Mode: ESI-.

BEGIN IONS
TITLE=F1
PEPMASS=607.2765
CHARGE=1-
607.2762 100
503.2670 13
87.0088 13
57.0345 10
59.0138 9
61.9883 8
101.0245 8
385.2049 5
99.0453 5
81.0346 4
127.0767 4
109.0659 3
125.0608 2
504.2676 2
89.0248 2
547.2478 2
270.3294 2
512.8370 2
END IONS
Peaks explained: 503.2670 C28H39O8-, 87.0088 C3H3O3-. Ion formula C31H43O12-; adduct and structure open. Estimated probability 0.95. CE 27.5.

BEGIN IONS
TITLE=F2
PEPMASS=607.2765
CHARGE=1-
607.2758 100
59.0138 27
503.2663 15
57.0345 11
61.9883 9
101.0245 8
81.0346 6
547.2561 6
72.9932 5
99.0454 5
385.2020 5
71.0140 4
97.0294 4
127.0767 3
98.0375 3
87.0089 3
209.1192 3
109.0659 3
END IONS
Peaks explained: 547.2561 C29H39O10-, 503.2663 C28H39O8-, 101.0245 C4H5O3-, 81.0346 C5H5O-, 59.0138 C2H3O2-, 57.0345 C3H5O-. Ion formula C31H43O12-; adduct and structure open. Estimated probability 0.95. CE 27.5.

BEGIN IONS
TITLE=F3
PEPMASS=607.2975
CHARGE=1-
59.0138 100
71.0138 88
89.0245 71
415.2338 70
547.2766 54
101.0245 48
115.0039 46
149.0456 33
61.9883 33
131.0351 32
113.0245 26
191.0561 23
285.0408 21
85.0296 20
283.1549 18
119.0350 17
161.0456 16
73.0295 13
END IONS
Assigned ions: 415.2338 C21H35O8-, 89.0245 C3H5O3-, 71.0138 C3H3O2-, 59.0138 C2H3O2-. Ion formula C28H47O14-; adduct and structure open. Estimated probability 1.00. CE 27.5.

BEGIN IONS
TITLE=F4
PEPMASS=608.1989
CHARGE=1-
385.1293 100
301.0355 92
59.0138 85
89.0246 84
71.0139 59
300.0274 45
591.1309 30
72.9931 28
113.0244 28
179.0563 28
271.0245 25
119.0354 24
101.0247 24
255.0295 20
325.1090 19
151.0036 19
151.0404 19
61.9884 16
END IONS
Fragment formulas: 385.1293 C21H21O7-, 301.0355 C15H9O7-, 59.0138 C2H3O2-. Ion formula probably C28H34NO14-. Estimated probability 0.57. CE 27.5.

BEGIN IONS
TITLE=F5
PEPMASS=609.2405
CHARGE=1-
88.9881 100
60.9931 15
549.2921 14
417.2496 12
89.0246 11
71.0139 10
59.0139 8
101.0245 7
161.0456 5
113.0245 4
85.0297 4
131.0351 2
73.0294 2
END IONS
Fragment formulas: 417.2496 C21H37O8-, 89.0246 C3H5O3-, 88.9881 C2HO4-, 71.0139 C3H3O2-, 60.9931 CHO3-, 59.0139 C2H3O2-. Formula only (level 4): ion C26H41O16-; adduct uncertain. CE 27.5.

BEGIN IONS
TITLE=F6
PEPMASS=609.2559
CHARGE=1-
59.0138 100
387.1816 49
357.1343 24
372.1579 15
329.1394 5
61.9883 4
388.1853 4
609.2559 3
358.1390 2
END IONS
Main product ions: 387.1816 C22H27O6-, 357.1343 C20H21O6-, 329.1394 C19H21O5-, 59.0138 C2H3O2-. Ion formula C30H41O13-; adduct and structure open. Estimated probability 0.90. CE 27.5.

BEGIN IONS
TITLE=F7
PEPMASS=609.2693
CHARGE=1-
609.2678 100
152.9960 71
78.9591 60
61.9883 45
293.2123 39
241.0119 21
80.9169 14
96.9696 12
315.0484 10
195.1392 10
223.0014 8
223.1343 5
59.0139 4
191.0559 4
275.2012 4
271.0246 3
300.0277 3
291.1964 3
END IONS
Fragments: 152.9960 C3H6O5P-, 78.9591 O3P-. Ion formula C27H46O13P-; adduct and structure open. Likely class: Glycerophospholipids. Estimated probability 1.00. CE 27.5.

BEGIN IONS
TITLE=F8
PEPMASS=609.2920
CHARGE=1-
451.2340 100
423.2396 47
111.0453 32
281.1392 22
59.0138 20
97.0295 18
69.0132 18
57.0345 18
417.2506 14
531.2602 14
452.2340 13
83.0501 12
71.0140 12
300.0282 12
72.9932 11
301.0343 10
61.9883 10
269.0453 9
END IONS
Fragments: 451.2340 C24H35O8-, 423.2396 C23H35O7-, 111.0453 C6H7O2-. Ion formula C31H45O12-; adduct and structure open. Estimated probability 0.90. CE 27.5.

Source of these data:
Source given for the study: Schisandra chinensis
MS platform: Q Exactive
Dataset: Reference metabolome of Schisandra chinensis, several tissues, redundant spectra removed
